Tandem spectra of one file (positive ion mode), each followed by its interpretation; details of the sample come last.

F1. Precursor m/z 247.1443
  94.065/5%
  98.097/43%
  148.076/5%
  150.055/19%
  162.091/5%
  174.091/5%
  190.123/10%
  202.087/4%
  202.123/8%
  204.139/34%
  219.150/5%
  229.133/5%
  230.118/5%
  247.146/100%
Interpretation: Unknown. Retention time: 4.0 min.

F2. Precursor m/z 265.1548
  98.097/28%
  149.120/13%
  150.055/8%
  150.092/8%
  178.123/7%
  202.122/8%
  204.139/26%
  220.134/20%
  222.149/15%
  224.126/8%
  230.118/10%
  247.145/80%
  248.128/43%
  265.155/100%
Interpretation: The ion is C14H21N2O3+. Retention time: 4.0 min.
Peaks:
98.097 C6H12N+ (C8H9NO3 lost)
149.120 C10H15N+•
150.055 C8H8NO2+ (C6H13NO lost)
150.092 C9H12NO+ (C5H9NO2 lost)
178.123 C11H16NO+ (C3H5NO2 lost)
202.122 C13H16NO+ (CH5NO2 lost)
204.139 C13H18NO+ (CH3NO2 lost)
220.134 C13H18NO2+ (CH3NO lost)
222.149 C13H20NO2+ (HNCO lost)
230.118 C14H16NO2+ (H2O + NH3 lost)
247.145 C14H19N2O2+ (H2O lost)
248.128 C14H18NO3+ (NH3 lost)
265.155 precursor

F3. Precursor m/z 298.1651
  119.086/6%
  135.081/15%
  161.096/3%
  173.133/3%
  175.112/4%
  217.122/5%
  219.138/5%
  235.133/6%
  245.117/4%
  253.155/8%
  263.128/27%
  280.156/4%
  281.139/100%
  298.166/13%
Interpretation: The ion is C15H24NO5+. Retention time: 4.0 min.
Peaks:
119.086 C9H11+ (C6H13NO5 lost)
135.081 C9H11O+ (C6H13NO4 lost)
175.112 C12H15O+ (C3H9NO4 lost)
217.122 C14H17O2+ (CH7NO3 lost)
219.138 C14H19O2+ (CH5NO3 lost)
235.133 C14H19O3+ (CH5NO2 lost)
245.117 C15H17O3+ (2 H2O + NH3 lost)
263.128 C15H19O4+ (H2O + NH3 lost)
281.139 C15H21O5+ (NH3 lost)
298.166 precursor

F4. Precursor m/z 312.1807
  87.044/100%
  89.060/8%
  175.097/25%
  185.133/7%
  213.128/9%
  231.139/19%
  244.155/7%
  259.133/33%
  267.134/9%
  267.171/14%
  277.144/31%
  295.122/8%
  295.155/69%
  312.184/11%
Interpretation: The ion is C16H26NO5+. Retention time: 4.0 min.
Peaks:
87.044 C4H7O2+
89.060 C4H9O2+
175.097 C8H15O4+ (C8H11NO lost)
185.133 C14H17+ (C2H9NO5 lost)
213.128 C15H17O+ (CH9NO4 lost)
231.139 C15H19O2+ (CH7NO3 lost)
244.155 C12H22NO4+ (C4H4O lost)
259.133 C16H19O3+ (2 H2O + NH3 lost)
277.144 C16H21O4+ (H2O + NH3 lost)
295.155 C16H23O5+ (NH3 lost)
312.184 precursor

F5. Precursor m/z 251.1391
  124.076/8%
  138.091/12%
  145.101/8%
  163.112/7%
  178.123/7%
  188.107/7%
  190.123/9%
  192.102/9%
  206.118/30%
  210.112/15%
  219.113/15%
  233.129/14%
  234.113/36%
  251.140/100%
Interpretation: The ion is C13H19N2O3+. Retention time: 4.0 min.
Peaks:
124.076 C7H10NO+ (C6H9NO2 lost)
138.091 C8H12NO+ (C5H7NO2 lost)
145.101 C11H13+ (C2H6N2O3 lost)
163.112 C11H15O+ (C2H4N2O2 lost)
178.123 C11H16NO+ (C2H3NO2 lost)
188.107 C12H14NO+ (CH5NO2 lost)
190.123 C12H16NO+ (CH3NO2 lost)
192.102 C11H14NO2+ (C2H5NO lost)
206.118 C12H16NO2+ (CH3NO lost)
219.113 C12H15N2O2+ (CH4O lost)
233.129 C13H17N2O2+ (H2O lost)
234.113 C13H16NO3+ (NH3 lost)
251.140 precursor

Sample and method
Source given for the study: environmental samples
MS platform: Q Exactive
Preparation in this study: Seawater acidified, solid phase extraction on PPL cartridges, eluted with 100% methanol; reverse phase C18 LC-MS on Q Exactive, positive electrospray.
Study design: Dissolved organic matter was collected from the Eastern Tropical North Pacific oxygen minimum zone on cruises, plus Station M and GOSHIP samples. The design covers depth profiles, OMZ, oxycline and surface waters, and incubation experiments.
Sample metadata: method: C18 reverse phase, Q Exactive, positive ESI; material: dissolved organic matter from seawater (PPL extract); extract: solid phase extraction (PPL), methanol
Study: Lab ETNP 2017 and 2018
Keywords: DOM, marine metabolomes
